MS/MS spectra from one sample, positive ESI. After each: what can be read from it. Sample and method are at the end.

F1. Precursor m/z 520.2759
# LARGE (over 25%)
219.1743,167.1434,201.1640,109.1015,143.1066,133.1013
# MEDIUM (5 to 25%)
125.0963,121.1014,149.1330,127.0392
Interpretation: Likely formula C24H38O11 ([M+NH4]+, ion C24H42NO11+). (p = 0.94). RT 5.5 min.

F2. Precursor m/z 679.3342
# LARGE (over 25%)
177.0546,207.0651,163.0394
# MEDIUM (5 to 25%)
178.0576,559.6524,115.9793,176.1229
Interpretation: Not annotated. RT 5.2 min.

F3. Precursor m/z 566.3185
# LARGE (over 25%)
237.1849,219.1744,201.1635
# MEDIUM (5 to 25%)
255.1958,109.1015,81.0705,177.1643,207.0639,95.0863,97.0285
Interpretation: Likely formula C26H44O12 ([M+NH4]+, ion C26H48NO12+). (p = 0.97). RT 5.6 min.

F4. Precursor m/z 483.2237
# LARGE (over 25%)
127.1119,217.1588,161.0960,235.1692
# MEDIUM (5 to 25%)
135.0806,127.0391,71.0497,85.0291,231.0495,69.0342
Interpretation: Ion formula C24H35O10+; adduct and structure open. (p = 0.96). RT 5.6 min.

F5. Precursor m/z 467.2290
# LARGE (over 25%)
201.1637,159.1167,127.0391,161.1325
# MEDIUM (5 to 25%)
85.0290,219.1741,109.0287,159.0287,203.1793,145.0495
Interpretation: Ion formula C24H35O9+; adduct and structure open. (p = 0.99). RT 5.6 min.

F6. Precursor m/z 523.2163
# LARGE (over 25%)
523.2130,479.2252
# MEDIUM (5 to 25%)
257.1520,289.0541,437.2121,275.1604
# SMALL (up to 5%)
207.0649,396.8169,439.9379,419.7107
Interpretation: Likely formula C24H36O11 ([M+Na]+, ion C24H36NaO11+). (p = 0.93). RT 5.6 min.

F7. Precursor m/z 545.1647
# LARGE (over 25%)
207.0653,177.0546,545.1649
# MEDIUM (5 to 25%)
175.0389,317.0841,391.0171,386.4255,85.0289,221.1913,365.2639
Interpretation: Ion formula C27H29O12+; adduct and structure open. (p = 0.99). RT 5.4 min.

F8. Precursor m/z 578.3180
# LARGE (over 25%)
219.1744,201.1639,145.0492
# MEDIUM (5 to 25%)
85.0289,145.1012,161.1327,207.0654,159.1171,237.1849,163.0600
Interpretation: Likely formula C27H44O12 ([M+NH4]+, ion C27H48NO12+). (p = 0.97). RT 5.3 min.

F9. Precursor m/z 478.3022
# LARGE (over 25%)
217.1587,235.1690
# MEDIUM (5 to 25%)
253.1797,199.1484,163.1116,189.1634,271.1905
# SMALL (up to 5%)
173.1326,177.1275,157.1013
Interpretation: Likely formula C23H40O9 ([M+NH4]+, ion C23H44NO9+). (p = 0.95). RT 5.2 min.

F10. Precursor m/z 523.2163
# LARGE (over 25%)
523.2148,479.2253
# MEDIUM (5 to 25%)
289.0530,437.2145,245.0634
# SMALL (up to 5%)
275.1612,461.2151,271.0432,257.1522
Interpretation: Likely formula C24H36O11 ([M+Na]+, ion C24H36NaO11+). Class: Prenol lipids. (p = 0.99). RT 5.6 min.

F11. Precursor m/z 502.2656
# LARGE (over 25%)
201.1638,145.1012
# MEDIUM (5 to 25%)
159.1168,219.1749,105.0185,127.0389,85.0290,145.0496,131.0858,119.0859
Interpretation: Likely formula C24H36O10 ([M+NH4]+, ion C24H40NO10+). (p = 0.96). RT 5.7 min.

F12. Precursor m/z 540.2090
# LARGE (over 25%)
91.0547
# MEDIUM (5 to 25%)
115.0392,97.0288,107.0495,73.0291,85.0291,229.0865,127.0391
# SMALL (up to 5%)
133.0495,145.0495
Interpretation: Likely formula C25H30O12 ([M+NH4]+, ion C25H34NO12+). (p = 1.00). RT 5.4 min.

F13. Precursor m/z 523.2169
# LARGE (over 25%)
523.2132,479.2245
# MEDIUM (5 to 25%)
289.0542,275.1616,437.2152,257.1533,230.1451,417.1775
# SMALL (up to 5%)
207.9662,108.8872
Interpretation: Likely formula C24H36O11 ([M+Na]+, ion C24H36NaO11+). (p = 0.93). RT 5.7 min.

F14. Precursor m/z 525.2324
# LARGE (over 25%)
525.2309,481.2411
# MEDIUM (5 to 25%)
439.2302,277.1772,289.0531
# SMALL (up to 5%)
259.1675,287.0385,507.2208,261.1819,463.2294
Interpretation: Likely formula C24H38O11 ([M+Na]+, ion C24H38NaO11+). (p = 0.90). RT 5.3 min.

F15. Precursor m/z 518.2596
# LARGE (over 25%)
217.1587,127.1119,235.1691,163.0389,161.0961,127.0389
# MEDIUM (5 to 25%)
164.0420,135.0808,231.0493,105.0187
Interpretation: Likely formula C24H36O11 ([M+NH4]+, ion C24H40NO11+). Class: Prenol lipids. (p = 0.98). RT 5.7 min.

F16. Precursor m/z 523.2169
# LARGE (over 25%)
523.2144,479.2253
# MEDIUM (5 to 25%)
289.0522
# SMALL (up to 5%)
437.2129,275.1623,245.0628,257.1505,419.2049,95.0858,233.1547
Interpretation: No confident match or formula. RT 5.7 min.

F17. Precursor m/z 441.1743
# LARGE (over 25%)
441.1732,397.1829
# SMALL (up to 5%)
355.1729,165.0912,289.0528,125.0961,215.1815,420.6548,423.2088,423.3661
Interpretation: Likely formula C19H30O10 ([M+Na]+, ion C19H30NaO10+). (p = 0.95). RT 5.2 min.

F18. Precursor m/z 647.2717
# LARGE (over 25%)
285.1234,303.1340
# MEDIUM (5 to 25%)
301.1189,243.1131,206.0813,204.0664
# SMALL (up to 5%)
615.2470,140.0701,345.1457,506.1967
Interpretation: No confident match or formula. RT 5.5 min.

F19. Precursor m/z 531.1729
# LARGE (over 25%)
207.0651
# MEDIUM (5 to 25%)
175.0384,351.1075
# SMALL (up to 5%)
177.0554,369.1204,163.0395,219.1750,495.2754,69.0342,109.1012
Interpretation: Ion formula C23H31O14+; adduct and structure open. (p = 1.00). RT 5.7 min.

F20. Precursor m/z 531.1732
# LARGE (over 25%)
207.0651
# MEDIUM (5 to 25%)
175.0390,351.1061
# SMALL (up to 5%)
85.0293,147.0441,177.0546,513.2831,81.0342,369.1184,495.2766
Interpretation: Ion formula C23H31O14+; adduct and structure open. Class: Cinnamic acids and derivatives. (p = 1.00). RT 5.7 min.

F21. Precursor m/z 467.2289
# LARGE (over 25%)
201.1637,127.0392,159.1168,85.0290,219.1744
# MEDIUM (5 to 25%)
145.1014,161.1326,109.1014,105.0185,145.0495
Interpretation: Ion formula C24H35O9+; adduct and structure open. (p = 0.99). RT 5.4 min.

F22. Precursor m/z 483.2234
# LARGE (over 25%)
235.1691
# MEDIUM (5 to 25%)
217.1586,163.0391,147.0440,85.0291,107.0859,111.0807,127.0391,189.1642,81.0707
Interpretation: Ion formula C24H35O10+; adduct and structure open. Class: Prenol lipids. (p = 0.97). RT 5.5 min.

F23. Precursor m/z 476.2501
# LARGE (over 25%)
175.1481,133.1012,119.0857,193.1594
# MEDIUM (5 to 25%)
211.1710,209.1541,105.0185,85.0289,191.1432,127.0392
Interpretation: Likely formula C22H34O10 ([M+NH4]+, ion C22H38NO10+). (p = 0.93). RT 5.3 min.
Possible structures for C22H34O10 [M+NH4]+ (probability): CC1=CC(=O)CC(C)(C)C1CCC(C)OC1OC(COC(=O)CC(=O)O)C(O)C(O)C1O (0.38); CC(=O)CCC1=C(C)CC(OC2OC(COC(=O)CC(=O)O)C(O)C(O)C2O)CC1(C)C (in silico) (0.04); none of these (0.58)

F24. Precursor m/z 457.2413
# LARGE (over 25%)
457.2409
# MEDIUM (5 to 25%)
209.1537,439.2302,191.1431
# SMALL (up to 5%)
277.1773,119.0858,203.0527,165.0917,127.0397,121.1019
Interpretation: Likely formula C21H38O9 ([M+Na]+, ion C21H38NaO9+). (p = 0.96). RT 5.4 min.

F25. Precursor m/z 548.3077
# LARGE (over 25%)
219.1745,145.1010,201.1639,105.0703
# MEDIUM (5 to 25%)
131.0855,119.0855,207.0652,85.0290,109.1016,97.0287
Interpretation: Likely formula C26H42O11 ([M+NH4]+, ion C26H46NO11+). (p = 0.95). RT 5.5 min.

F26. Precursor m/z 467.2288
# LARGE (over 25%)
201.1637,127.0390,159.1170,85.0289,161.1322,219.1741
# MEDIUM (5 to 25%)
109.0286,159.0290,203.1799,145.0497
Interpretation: Ion formula C24H35O9+; adduct and structure open. Class: Prenol lipids. (p = 0.99). RT 5.3 min.

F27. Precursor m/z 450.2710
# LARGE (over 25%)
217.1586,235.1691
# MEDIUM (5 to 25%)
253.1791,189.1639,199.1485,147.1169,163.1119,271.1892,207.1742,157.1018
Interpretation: Likely formula C21H36O9 ([M+NH4]+, ion C21H40NO9+). (p = 0.98). RT 5.2 min.

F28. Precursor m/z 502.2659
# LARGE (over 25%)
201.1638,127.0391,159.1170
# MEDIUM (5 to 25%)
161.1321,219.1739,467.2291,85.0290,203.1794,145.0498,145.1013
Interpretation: Likely formula C24H36O10 ([M+NH4]+, ion C24H40NO10+). (p = 0.95). RT 5.6 min.

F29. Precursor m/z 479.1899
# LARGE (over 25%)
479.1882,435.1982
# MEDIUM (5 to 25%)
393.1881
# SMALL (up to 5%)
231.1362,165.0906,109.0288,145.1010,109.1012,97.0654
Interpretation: Likely formula C22H32O10 ([M+Na]+, ion C22H32NaO10+). (p = 0.93). RT 5.3 min.
Possible structures for C22H32O10 [M+Na]+ (probability): CC1=CC(=O)CC(C)(C)C1C=CC(C)OC1OC(COC(=O)CC(=O)O)C(O)C(O)C1O (in silico) (0.16); none of these (0.84)

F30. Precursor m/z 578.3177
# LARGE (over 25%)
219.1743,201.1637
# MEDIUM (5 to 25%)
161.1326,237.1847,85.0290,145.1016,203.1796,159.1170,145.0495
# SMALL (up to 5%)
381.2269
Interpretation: Likely formula C27H44O12 ([M+NH4]+, ion C27H48NO12+). (p = 0.95). RT 5.3 min.

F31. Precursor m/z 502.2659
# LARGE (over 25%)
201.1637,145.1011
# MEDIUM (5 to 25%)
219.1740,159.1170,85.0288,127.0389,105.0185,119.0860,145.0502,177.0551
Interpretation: Likely formula C24H36O10 ([M+NH4]+, ion C24H40NO10+). (p = 0.96). RT 5.7 min.

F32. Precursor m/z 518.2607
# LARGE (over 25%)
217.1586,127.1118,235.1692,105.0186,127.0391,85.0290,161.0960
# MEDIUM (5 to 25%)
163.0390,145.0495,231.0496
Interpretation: Likely formula C24H36O11 ([M+NH4]+, ion C24H40NO11+). (p = 0.99). RT 5.6 min.

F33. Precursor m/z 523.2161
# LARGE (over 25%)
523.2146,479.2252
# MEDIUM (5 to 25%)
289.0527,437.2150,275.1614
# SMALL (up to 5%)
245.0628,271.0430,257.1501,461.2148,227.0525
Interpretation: Likely formula C24H36O11 ([M+Na]+, ion C24H36NaO11+). (p = 0.99). RT 5.6 min.

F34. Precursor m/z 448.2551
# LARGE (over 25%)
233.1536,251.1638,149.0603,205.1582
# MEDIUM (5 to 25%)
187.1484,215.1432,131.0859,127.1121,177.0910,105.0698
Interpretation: Likely formula C21H34O9 ([M+NH4]+, ion C21H38NO9+). (p = 0.97). RT 5.2 min.

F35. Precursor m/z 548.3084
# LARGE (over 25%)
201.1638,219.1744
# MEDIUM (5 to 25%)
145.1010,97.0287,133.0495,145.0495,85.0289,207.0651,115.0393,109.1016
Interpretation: Likely formula C26H42O11 ([M+NH4]+, ion C26H46NO11+). (p = 0.97). RT 5.3 min.

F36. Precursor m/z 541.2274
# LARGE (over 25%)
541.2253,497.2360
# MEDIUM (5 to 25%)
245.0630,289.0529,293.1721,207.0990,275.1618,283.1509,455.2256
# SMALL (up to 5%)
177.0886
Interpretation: Likely formula C24H38O12 ([M+Na]+, ion C24H38NaO12+). (p = 0.92). RT 5.4 min.

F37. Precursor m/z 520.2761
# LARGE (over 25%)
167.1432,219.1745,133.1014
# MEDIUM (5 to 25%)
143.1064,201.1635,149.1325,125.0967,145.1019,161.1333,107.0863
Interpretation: Likely formula C24H38O11 ([M+NH4]+, ion C24H42NO11+). (p = 0.95). RT 5.4 min.

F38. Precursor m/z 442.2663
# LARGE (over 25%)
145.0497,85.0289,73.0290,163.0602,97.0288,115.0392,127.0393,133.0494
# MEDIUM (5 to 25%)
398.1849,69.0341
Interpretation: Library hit: 2-octoxy-6-[[(2S,3R,4S,5R)-3,4,5-trihydroxyoxan-2-yl]oxymethyl]oxane-3,4,5-triol; C19H36O10; [M+NH4]+; CCCCCCCCOC1OC(COC2OCC(O)C(O)C2O)C(O)C(O)C1O. Isomers are not excluded. RT 5.2 min.

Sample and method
Sample origin: Dischidia
MS platform: Orbitrap Fusion
Setting: botanical garden, adult live plants
Material: leaf
Data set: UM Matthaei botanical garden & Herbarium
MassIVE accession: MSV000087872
